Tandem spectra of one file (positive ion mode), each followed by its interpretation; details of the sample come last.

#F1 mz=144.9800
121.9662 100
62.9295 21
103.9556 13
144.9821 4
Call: Not annotated. It comes off at 500 s.

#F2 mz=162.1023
162.1023 100 precursor
122.0712 8 C6H8N3+ loss of C3H4
140.0813 4
122.0838 3 C7H10N2+•
121.0759 2 C7H9N2+ loss of C2H3N
94.0643 2 C6H8N+ loss of C3H4N2
113.0306 2
122.8649 1
Call: The ion is C9H12N3+. Confidence 1.00. It comes off at 706 s.

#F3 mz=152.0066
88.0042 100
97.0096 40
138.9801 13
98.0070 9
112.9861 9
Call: No confident match or formula. It comes off at 580 s.

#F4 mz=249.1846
203.1798 100 C15H23+ loss of CH2O2
249.1851 21 precursor
147.1170 13 C11H15+
133.1011 12 C10H13+
119.0853 10 C9H11+
153.0912 7 C9H13O2+ loss of C7H12
107.0853 7 C8H11+
95.0857 7 C7H11+
207.1390 6 C13H19O2+ loss of C3H6
171.9008 6
198.9635 6
131.1293 6
135.1168 6 C10H15+
Call: The ion is C16H25O2+. Confidence 1.00. It comes off at 459 s.

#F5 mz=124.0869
124.0869 100 precursor
83.0605 5 C4H7N2+ loss of C2H3N
107.0604 3 C6H7N2+ loss of NH3
84.0560 1 C3H6N3+ loss of C3H4
121.0284 1
Call: The ion is C6H10N3+. Confidence 1.00. It comes off at 669 s.

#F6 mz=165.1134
165.1137 100 precursor
148.0867 82 C8H10N3+ loss of NH3
83.0605 68 C4H7N2+ loss of C4H6N2
124.0870 66 C6H10N3+ loss of C2H3N
107.0606 25 C6H7N2+ loss of C2H6N2
125.0818 10 C5H9N4+ loss of C3H4
123.0916 8 C7H11N2+ loss of CH2N2
149.0714 8
161.9640 7
130.1140 6
55.9576 5
Call: The ion is C8H13N4+. Confidence 1.00. It comes off at 703 s.

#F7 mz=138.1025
138.1024 100 precursor
97.0760 7 C5H9N2+ loss of C2H3N
121.0759 3 C7H9N2+ loss of NH3
57.0452 3 C2H5N2+ loss of C5H7N
56.0500 2 C3H6N+ loss of C4H6N2
98.0712 1 C4H8N3+ loss of C3H4
80.0497 1 C5H6N+ loss of C2H6N2
96.0807 1 C6H10N+ loss of CH2N2
98.0964 1 C6H12N+ loss of CN2
72.9373 1
83.0604 1 C4H7N2+ loss of C3H5N
98.0601 1
113.9636 1
94.0651 1 C6H8N+ loss of CH4N2
96.0684 1
70.0653 1 C4H8N+ loss of C3H4N2
Call: The ion is C7H12N3+. Confidence 1.00. It comes off at 708 s.

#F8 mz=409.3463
409.3465 100 precursor
201.1636 66 C15H21+
215.1791 47 C16H23+
177.1638 35 C13H21+
95.0852 32 C7H11+
187.1483 32 C14H19+
121.1011 30 C9H13+
203.1795 28 C15H23+
175.1479 25 C13H19+
163.1479 25 C12H19+
81.0701 24 C6H9+
109.1011 23 C8H13+
149.1324 22 C11H17+
107.0855 20 C8H11+
147.1163 20 C11H15+
159.1166 20 C12H15+
161.1320 19 C12H17+
145.1012 18 C11H13+
Call: The ion is C29H45O+. Confidence 1.00. It comes off at 482 s.

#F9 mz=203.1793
203.1794 100 precursor
133.1010 43 C10H13+ loss of C5H10
147.1168 34 C11H15+ loss of C4H8
95.0855 26 C7H11+
161.1326 25 C12H17+ loss of C3H6
105.0699 21 C8H9+ loss of C7H14
111.9684 21
119.0857 21 C9H11+ loss of C6H12
112.9666 19
109.1011 16 C8H13+ loss of C7H10
107.0855 13 C8H11+ loss of C7H12
129.9789 12
121.1011 5 C9H13+ loss of C6H10
175.1469 5
130.9777 4
67.0546 3 C5H7+
69.0702 3 C5H9+
83.0855 3 C6H11+
Call: The ion is C15H23+. Confidence 1.00. It comes off at 459 s.

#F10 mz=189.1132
189.1138 100 precursor
148.0864 23 C8H10N3+ loss of C2H3N
107.0602 20 C6H7N2+ loss of C4H6N2
172.0870 13 C10H10N3+ loss of NH3
80.9481 11
125.0713 4
104.0081 3
149.0718 3
80.9694 3
108.9397 2
139.9342 2
66.0341 2 C4H4N+
Call: The ion is C10H13N4+. Confidence 1.00. It comes off at 705 s.

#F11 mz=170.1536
128.1433 100 C8H18N+ loss of C2H2O
170.1539 55 precursor
69.0702 34 C5H9+
60.0448 20 C2H6NO+
111.1168 19 C8H15+ loss of C2H5NO
129.1465 5
128.9506 3
146.9612 3
Call: The ion is C10H20NO+. Confidence 1.00. It comes off at 707 s.

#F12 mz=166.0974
124.0869 100 C6H10N3+ loss of C2H2O
166.0972 36 precursor
148.0868 27 C8H10N3+ loss of H2O
83.0605 26 C4H7N2+ loss of C4H5NO
125.0821 18
125.0710 10 C6H9N2O+ loss of C2H3N
142.9669 7
107.0603 7 C6H7N2+ loss of C2H5NO
125.0904 4
149.0821 4
149.0907 3
123.0915 2
Call: C8H12N3O+; most likely C8H11N3O as [M+H]+. No structure assigned. Confidence 0.88. It comes off at 707 s.
Ranked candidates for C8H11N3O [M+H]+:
- 9% N-(2,5-dimethylpyrimidin-4-yl)acetamide, CC(=O)Nc1nc(C)ncc1C (in silico)
- 4% CC(=O)Nc1cnc(C)nc1C (in silico)
- 4% CC(=O)Nc1nc(C)cnc1C (in silico)
- 83% something else

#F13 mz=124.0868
124.0869 100 precursor
83.0605 7 C4H7N2+ loss of C2H3N
84.0444 2
107.0603 2 C6H7N2+ loss of NH3
84.0556 2 C3H6N3+ loss of C3H4
116.9718 1
Call: The ion is C6H10N3+. Confidence 1.00. It comes off at 557 s.

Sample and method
Source: Rattus
Acquired on: Q Exactive
Preparation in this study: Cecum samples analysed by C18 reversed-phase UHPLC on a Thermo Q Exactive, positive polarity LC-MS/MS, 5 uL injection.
Material: cecum
Method: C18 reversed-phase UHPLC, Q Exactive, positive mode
Data set: SEED - Rat Cecum
